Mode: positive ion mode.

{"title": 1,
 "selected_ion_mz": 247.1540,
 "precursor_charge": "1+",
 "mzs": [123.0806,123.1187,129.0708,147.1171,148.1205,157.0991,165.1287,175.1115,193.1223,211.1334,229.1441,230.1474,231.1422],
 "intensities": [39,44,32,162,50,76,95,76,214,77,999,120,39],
 "annotation": ["","","","C11H15+","","","","C12H15O+","C12H17O2+","C12H19O3+","C12H21O4+","",""]}
Annotation: Ion C12H23O5+, likely [M+H]+ of C12H22O5; structure open. (p = 0.96). RT 3.0 min.
Ranked candidates for C12H22O5 [M+H]+: 3-hydroxydodecanedioic acid, O=C(O)CCCCCCCCC(O)CC(=O)O (0.30) | 6-hydroxydodecanedioic acid, O=C(O)CCCCCC(O)CCCCC(=O)O (0.05) | 5-hydroxydodecanedioic acid, O=C(O)CCCCCCC(O)CCCC(=O)O (0.05) | 4-hydroxydodecanedioic acid, O=C(O)CCCCCCCC(O)CCC(=O)O (in silico) (0.05) | none of these (0.55)

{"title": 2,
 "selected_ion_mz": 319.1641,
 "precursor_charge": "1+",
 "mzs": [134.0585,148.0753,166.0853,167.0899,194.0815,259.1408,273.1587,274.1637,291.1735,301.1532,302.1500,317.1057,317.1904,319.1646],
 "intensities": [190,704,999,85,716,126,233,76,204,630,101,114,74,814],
 "annotation": ["","C9H10NO+","C9H12NO2+","","C10H12NO3+","","C16H21N2O2+","","","C17H21N2O3+","","","","C17H23N2O4+ (precursor)"]}
Annotation: Ion C17H23N2O4+, likely [M+H]+ of C17H22N2O4; structure open. (p = 0.91). RT 3.2 min.

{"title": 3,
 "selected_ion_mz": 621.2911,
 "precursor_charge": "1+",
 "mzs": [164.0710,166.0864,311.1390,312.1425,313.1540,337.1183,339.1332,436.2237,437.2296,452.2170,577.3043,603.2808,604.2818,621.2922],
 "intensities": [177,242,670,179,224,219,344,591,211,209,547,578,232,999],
 "annotation": ["C9H10NO2+","C9H12NO2+","C18H19N2O3+","","C18H21N2O3+","C19H17N2O4+","C19H19N2O4+","C25H30N3O4+","","C25H30N3O5+","","C33H39N4O7+","","C33H41N4O8+ (precursor)"]}
Annotation: Ion C33H41N4O8+, likely [M+H]+ of C33H40N4O8; structure open. Likely class: Tetrapyrroles and derivatives. (p = 0.98). RT 3.5 min.

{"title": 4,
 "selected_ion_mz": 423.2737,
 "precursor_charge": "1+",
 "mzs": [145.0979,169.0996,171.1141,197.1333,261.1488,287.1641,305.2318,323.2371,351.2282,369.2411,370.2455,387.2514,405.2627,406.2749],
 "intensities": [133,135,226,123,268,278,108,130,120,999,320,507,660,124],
 "annotation": ["","","","C15H17+","C16H21O3+","","C16H33O5+","C23H31O+","","C24H33O3+","","C24H35O4+","C24H37O5+",""]}
Annotation: Ion C24H39O6+, likely [M+H]+ of C24H38O6; structure open. Likely class: Steroids and steroid derivatives. (p = 0.94). RT 3.8 min.
Ranked candidates for C24H38O6 [M+H]+: CC(CCC(=O)O)C1CCC2C3C(O)CC4CC(O)CCC4(C)C3C(=O)C(O)C12C (0.26) | CC(CCC(=O)O)C1CCC2C3C(O)CC4CC(O)CCC4(C)C3CC(=O)OC12C (0.05) | none of these (0.69)

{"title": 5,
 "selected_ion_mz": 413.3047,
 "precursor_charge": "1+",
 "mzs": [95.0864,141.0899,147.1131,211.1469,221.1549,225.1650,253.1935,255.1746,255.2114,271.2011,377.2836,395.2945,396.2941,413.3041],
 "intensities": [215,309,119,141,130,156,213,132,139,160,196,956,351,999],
 "annotation": ["C7H11+","C8H13O2+","","","","","","C18H23O+","C19H27+","","C27H37O+","C27H39O2+","","C27H41O3+ (precursor)"]}
Annotation: Ion formula C27H41O3+; adduct and structure open. Likely class: Steroids and steroid derivatives. (p = 0.99). RT 4.2 min.
Ranked candidates: Calcipotriol, C=C1C(=CC=C2CCCC3(C)C2CCC3C(C)C=CC(O)C2CC2)CC(O)CC1O as [M+H]+ (0.33) | C=C1C(=CC=C2CCCC3(C)C2CCC3C(C)C=CC=C(C)CO)CC(O)CC1O as [M+H]+ (0.06) | 23S,25-dihydroxy-24-oxocholecalciferol, C=C1CCC(O)CC1=CC=C1CCCC2(C)C1CCC2C(C)CC(O)C(=O)C(C)(C)O as [M+H-H2O]+ (0.04) | C=C1C(=CC=C2CCCC3(C)C2CCC3C(C)CCC(=O)C=CC)CC(O)CC1O as [M+H]+ (0.03) | none of these (0.54)

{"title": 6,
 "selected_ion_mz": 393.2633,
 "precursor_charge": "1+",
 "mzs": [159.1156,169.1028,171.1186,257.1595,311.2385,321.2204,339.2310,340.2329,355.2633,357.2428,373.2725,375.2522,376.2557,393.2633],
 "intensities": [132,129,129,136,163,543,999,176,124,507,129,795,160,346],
 "annotation": ["","","","","","C23H29O+","C23H31O2+","","","C23H33O3+","","C23H35O4+","","C23H37O5+ (precursor)"]}
Annotation: Ion C23H37O5+, likely [M+H]+ of C23H36O5; structure open. Likely class: Steroids and steroid derivatives. (p = 0.92). RT 4.3 min.
Ranked candidates for C23H36O5 [M+H]+: 20,22-dihydrodigoxigenin, CC12CCC(O)CC1CCC1C2CC(O)C2(C)C(C3COC(=O)C3)CCC12O (0.07) | CC(CC(=O)O)C1CCC2C3C(=O)CC4CC(O)CCC4(C)C3CC(O)C12C (0.06) | none of these (0.87)

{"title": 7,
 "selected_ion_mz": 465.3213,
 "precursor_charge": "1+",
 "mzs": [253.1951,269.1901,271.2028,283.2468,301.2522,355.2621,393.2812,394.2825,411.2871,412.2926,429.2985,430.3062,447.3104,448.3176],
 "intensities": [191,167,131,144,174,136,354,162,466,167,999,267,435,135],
 "annotation": ["C19H25+","","","","C21H33O+","C24H35O2+","","","","","C27H41O4+","C27H42O4+•","C27H43O5+","C27H44O5+•"]}
Annotation: Ion formula C27H45O6+; adduct and structure open. (p = 0.95). RT 4.8 min.

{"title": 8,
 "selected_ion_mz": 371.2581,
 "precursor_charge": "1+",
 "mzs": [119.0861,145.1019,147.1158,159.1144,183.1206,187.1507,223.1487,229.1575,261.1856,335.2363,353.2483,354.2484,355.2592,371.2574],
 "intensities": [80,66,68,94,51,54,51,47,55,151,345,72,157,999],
 "annotation": ["C9H11+","C11H13+","C11H15+","","","","C17H19+","","C17H25O2+","C24H31O+","C24H33O2+","","","C24H35O3+ (precursor)"]}
Annotation: Ion formula C24H35O3+; adduct and structure open. (p = 1.00). RT 4.9 min.

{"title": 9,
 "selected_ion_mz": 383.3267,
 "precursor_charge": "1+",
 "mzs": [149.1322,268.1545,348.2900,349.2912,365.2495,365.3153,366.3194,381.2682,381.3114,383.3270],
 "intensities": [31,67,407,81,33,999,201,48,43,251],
 "annotation": ["","","C22H38NO2+","","","C22H41N2O2+","","","","C22H43N2O3+ (precursor)"]}
Annotation: Ion C22H43N2O3+, likely [M+H]+ of C22H42N2O3; structure open. (p = 0.93). RT 4.9 min.

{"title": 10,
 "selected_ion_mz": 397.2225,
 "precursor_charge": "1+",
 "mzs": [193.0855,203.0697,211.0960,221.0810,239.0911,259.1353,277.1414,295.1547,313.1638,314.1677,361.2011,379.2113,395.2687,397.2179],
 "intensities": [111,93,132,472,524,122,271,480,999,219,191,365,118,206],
 "annotation": ["C11H13O3+","C12H11O3+","C11H15O4+","C12H13O4+","C12H15O5+","","","C16H23O5+","C16H25O6+","","C21H29O5+","C21H31O6+","","C21H33O7+ (precursor)"]}
Annotation: Ion C21H33O7+, likely [M+H]+ of C21H32O7; structure open. (p = 0.84). RT 5.0 min.

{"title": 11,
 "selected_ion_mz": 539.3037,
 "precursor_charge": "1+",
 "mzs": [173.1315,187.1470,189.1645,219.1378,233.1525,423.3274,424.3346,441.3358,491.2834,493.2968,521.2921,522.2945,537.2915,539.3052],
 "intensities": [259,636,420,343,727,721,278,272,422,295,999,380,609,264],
 "annotation": ["C13H17+","C14H19+","C14H21+","C14H19O2+","C15H21O2+","C26H47O2S+","","C29H45O3+","C28H43O5S+","C28H45O5S+","C29H45O6S+","","","C29H47O7S+ (precursor)"]}
Annotation: Ion C29H47O7S+, likely [M+H]+ of C29H46O7S; structure open. (p = 0.94). RT 5.2 min.

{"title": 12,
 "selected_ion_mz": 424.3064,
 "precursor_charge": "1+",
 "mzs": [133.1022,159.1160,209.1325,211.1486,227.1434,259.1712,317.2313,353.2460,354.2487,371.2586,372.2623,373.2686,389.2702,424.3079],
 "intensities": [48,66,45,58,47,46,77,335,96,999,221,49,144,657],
 "annotation": ["","C12H15+","C16H17+","C16H19+","C16H19O+","","C17H33O5+","C24H33O2+","","C24H35O3+","","","","C24H42NO5+ (precursor)"]}
Annotation: Ion formula C24H42NO5+; adduct and structure open. Likely class: Steroids and steroid derivatives. (p = 0.98). RT 5.2 min.
Ranked candidates for C24H38O5 [M+NH4]+: 3-alpha-7-beta-12-keto, CC(CCC(=O)O)C1CCC2C3C(O)CC4CC(O)CCC4(C)C3CC(=O)C12C (0.26) | 7-Ketodeoxycholic acid, CC(CCC(=O)O)C1CCC2C3C(=O)CC4CC(O)CCC4(C)C3CC(O)C12C (0.12) | 3-Dehydrocholic acid, CC(CCC(=O)O)C1CCC2C3C(O)CC4CC(=O)CCC4(C)C3CC(O)C12C (0.03) | none of these (0.59)

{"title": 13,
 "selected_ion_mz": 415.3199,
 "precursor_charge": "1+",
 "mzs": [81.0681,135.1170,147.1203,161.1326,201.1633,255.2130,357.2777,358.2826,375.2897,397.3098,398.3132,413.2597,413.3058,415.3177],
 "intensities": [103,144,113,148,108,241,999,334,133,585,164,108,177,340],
 "annotation": ["","C10H15+","","C12H17+","C15H21+","","C24H37O2+","","C24H39O3+","C27H41O2+","","","","C27H43O3+ (precursor)"]}
Annotation: Ion formula C27H43O3+; adduct and structure open. Likely class: Steroids and steroid derivatives. (p = 1.00). RT 5.6 min.

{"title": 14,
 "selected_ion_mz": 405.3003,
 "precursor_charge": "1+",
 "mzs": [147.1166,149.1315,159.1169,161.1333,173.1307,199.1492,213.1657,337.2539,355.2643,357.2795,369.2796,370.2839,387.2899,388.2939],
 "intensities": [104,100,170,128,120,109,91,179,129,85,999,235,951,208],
 "annotation": ["C11H15+","C11H17+","C12H15+","C12H17+","","","","","","C24H37O2+","C25H37O2+","","C25H39O3+",""]}
Annotation: Ion C25H41O4+, likely [M+H]+ of C25H40O4; structure open. (p = 0.95). RT 5.8 min.

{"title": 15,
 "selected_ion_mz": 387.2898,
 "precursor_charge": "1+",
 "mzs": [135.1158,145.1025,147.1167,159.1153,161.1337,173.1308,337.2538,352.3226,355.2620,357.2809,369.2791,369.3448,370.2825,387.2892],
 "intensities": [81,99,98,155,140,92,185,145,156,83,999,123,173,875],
 "annotation": ["C10H15+","","C11H15+","","","","","","C24H35O2+","","C25H37O2+","","","C25H39O3+ (precursor)"]}
Annotation: Ion formula C25H39O3+; adduct and structure open. (p = 0.99). RT 5.8 min.

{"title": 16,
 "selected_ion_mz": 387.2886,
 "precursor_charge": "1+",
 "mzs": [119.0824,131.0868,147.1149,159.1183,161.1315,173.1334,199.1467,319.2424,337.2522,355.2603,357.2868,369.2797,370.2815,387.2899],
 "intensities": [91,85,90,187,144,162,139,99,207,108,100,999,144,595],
 "annotation": ["","","","","C12H17+","","","C24H31+","C24H33O+","","","C25H37O2+","","C25H39O3+ (precursor)"]}
Annotation: Ion formula C25H39O3+; adduct and structure open. Likely class: Steroids and steroid derivatives. (p = 1.00). RT 6.2 min.

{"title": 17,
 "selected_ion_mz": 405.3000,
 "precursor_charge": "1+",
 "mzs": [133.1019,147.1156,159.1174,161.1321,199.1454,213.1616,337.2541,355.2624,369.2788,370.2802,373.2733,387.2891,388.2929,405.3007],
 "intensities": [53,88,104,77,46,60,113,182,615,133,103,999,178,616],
 "annotation": ["C10H13+","","C12H15+","C12H17+","","","","C24H35O2+","C25H37O2+","","C24H37O3+","C25H39O3+","",""]}
Annotation: Ion C25H41O4+, likely [M+H]+ of C25H40O4; structure open. (p = 0.95). RT 6.2 min.

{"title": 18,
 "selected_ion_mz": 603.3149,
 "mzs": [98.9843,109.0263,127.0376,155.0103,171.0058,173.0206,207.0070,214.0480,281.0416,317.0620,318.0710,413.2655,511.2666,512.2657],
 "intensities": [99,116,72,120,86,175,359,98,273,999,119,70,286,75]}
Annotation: No confident match or formula. RT 6.7 min.

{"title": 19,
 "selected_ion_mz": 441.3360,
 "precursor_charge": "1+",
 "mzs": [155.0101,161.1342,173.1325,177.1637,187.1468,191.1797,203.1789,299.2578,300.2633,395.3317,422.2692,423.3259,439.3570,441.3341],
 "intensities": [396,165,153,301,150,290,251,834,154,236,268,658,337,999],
 "annotation": ["","","C13H17+","C13H21+","","C14H23+","C15H23+","C18H35O3+","","C28H43O+","","C29H43O2+","","C29H45O3+ (precursor)"]}
Annotation: Ion formula C29H45O3+; adduct and structure open. (p = 0.99). RT 6.7 min.

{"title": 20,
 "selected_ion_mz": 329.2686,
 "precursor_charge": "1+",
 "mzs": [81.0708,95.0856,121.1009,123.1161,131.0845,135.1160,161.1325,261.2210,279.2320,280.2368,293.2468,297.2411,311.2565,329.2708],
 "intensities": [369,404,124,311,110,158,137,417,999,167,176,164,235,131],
 "annotation": ["C6H9+","C7H11+","C9H13+","C9H15+","C10H11+","C10H15+","C12H17+","C18H29O+","C18H31O2+","","C19H33O2+","C18H33O3+","","C19H37O4+ (precursor)"]}
Annotation: Ion formula C19H37O4+; adduct and structure open. (p = 1.00). RT 7.1 min.

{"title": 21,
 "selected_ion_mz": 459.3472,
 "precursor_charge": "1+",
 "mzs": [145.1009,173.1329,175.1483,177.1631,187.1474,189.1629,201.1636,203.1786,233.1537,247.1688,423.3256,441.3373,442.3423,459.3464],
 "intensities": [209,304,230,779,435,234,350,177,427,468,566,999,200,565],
 "annotation": ["C11H13+","C13H17+","C13H19+","C13H21+","C14H19+","C14H21+","C15H21+","C15H23+","C15H21O2+","C16H23O2+","C29H43O2+","C29H45O3+","","C29H47O4+ (precursor)"]}
Annotation: Ion formula C29H47O4+; adduct and structure open. Likely class: Prenol lipids. (p = 1.00). RT 7.4 min.

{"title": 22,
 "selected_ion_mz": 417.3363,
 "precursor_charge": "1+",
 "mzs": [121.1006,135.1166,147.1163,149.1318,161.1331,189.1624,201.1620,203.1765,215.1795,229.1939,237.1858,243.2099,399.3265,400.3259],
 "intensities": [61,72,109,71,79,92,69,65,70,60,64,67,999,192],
 "annotation": ["C9H13+","C10H15+","C11H15+","C11H17+","C12H17+","","","","C16H23+","C17H25+","","C18H27+","C27H43O2+",""]}
Annotation: Ion formula C27H45O3+; adduct and structure open. Likely class: Steroids and steroid derivatives. (p = 1.00). RT 7.8 min.
Ranked candidates: 3beta,7beta-Dihydroxy-5beta-cholestan-26-oic acid, CC(CCCC(C)C1CCC2C3C(O)CC4CC(O)CCC4(C)C3CCC12C)C(=O)O as [M+H-H2O]+ (0.15) | 3beta,12alpha-Dihydroxy-5beta-cholestan-26-oic acid, CC(CCCC(C)C1CCC2C3CCC4CC(O)CCC4(C)C3CC(O)C12C)C(=O)O as [M+H-H2O]+ (0.05) | 3-hydroxy-5-cholestenoic acid, CC(CCCC(C)C1CCC2C3CC=C4CC(O)CCC4(C)C3CCC12C)C(=O)O as [M+H]+ (0.04) | none of these (0.76)

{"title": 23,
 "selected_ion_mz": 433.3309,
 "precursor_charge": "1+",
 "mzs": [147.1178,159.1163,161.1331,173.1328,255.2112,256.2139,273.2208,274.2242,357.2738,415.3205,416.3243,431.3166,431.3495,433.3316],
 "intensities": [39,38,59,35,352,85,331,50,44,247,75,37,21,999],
 "annotation": ["","C12H15+","C12H17+","C13H17+","C19H27+","","C19H29O+","","","C27H43O3+","","","","C27H45O4+ (precursor)"]}
Annotation: Ion C27H45O4+, likely [M+H]+ of C27H44O4; structure open. (p = 0.96). RT 7.9 min.

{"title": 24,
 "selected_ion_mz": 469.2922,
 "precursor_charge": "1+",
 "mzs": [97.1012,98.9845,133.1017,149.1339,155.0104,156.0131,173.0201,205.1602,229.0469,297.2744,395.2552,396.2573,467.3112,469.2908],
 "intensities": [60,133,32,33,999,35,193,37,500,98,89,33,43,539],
 "annotation": ["C7H13+","H4O4P+","","","C3H8O5P+","","C3H10O6P+","","C6H14O7P+","","C19H40O6P+","","","C22H46O8P+ (precursor)"]}
Annotation: Lipid LPG O-16:1 (C22H45O8P, [M+H]+); chains and positions are not fixed. (p = 0.92). RT 7.9 min.

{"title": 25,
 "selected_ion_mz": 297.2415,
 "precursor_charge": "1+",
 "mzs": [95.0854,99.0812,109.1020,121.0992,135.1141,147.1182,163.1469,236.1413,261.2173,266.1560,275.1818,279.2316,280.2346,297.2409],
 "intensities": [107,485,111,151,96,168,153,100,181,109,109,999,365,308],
 "annotation": ["C7H11+","C6H11O+","C8H13+","","","","","","","","","C18H31O2+","","C18H33O3+ (precursor)"]}
Annotation: Ion formula C18H33O3+; adduct and structure open. (p = 0.93). RT 7.9 min.

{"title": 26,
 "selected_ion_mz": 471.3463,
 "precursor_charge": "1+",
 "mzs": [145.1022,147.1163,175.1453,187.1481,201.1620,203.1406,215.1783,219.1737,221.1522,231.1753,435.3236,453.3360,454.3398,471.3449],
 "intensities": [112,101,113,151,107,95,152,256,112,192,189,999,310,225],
 "annotation": ["","C11H15+","","C14H19+","","","C16H23+","C15H23O+","","","","C30H45O3+","","C30H47O4+ (precursor)"]}
Annotation: Ion formula C30H47O4+; adduct and structure open. (p = 1.00). RT 8.3 min.

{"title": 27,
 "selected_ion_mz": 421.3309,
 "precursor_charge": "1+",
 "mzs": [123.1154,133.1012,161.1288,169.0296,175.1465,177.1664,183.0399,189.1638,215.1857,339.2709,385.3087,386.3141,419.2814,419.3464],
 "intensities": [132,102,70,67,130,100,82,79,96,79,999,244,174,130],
 "annotation": ["","C10H13+","","","","","","C14H21+","","","C26H41O2+","","",""]}
Annotation: Ion formula C26H45O4+; adduct and structure open. Likely class: Steroids and steroid derivatives. (p = 1.00). RT 8.4 min.
Ranked candidates for C26H44O4 [M+H]+: Obeticholic acid, CCC1C(O)C2C3CCC(C(C)CCC(=O)O)C3(C)CCC2C2(C)CCC(O)CC12 (0.18) | CCOC(=O)CCC(C)C1CCC2C3CCC4CC(O)CCC4(C)C3CC(O)C12C (0.12) | CCC1(O)CC2CC(O)CCC2(C)C2CCC3(C)C(C(C)CCC(=O)O)CCC3C21 (0.08) | COC(=O)CCC(C)C1CCC2C3C(CCC12C)C1(C)CCC(O)CC1CC3(C)O (0.07) | CCOC(=O)CCC(C)C1CCC2C3C(O)CC4CC(O)CCC4(C)C3CCC12C (0.06) | none of these (0.49)

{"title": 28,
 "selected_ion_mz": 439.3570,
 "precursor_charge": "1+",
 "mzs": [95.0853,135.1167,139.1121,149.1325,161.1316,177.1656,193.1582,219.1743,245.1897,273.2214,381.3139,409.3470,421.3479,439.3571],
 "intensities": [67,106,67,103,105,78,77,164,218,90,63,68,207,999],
 "annotation": ["C7H11+","C10H15+","C9H15O+","C11H17+","C12H17+","","C13H21O+","C15H23O+","C17H25O+","C19H29O+","C27H41O+","C29H45O+","","C30H47O2+ (precursor)"]}
Annotation: Ion formula C30H47O2+; adduct and structure open. (p = 1.00). RT 8.5 min.

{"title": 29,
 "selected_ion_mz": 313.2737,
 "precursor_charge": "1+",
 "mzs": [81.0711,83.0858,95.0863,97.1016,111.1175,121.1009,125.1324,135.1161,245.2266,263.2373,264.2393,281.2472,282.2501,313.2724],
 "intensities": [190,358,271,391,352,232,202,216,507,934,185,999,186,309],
 "annotation": ["","C6H11+","C7H11+","C7H13+","C8H15+","C9H13+","C9H17+","C10H15+","C18H29+","C18H31O+","","C18H33O2+","","C19H37O3+ (precursor)"]}
Annotation: Ion formula C19H37O3+; adduct and structure open. (p = 1.00). RT 8.9 min.

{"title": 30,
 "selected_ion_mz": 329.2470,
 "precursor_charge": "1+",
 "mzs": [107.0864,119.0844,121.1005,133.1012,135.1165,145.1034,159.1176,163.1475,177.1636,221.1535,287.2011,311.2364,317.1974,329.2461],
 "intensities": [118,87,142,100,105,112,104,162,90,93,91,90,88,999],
 "annotation": ["C8H11+","C9H11+","C9H13+","C10H13+","C10H15+","","C12H15+","C12H19+","C13H21+","C14H21O2+","C19H27O2+","C22H31O+","","C22H33O2+ (precursor)"]}
Annotation: Ion formula C22H33O2+; adduct and structure open. (p = 0.99). RT 9.3 min.

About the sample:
Organism: Mus musculus
Acquired on: maXis
Treatment: saline control
Material: cecum
Dataset: CalTech murine model autism study
Tags: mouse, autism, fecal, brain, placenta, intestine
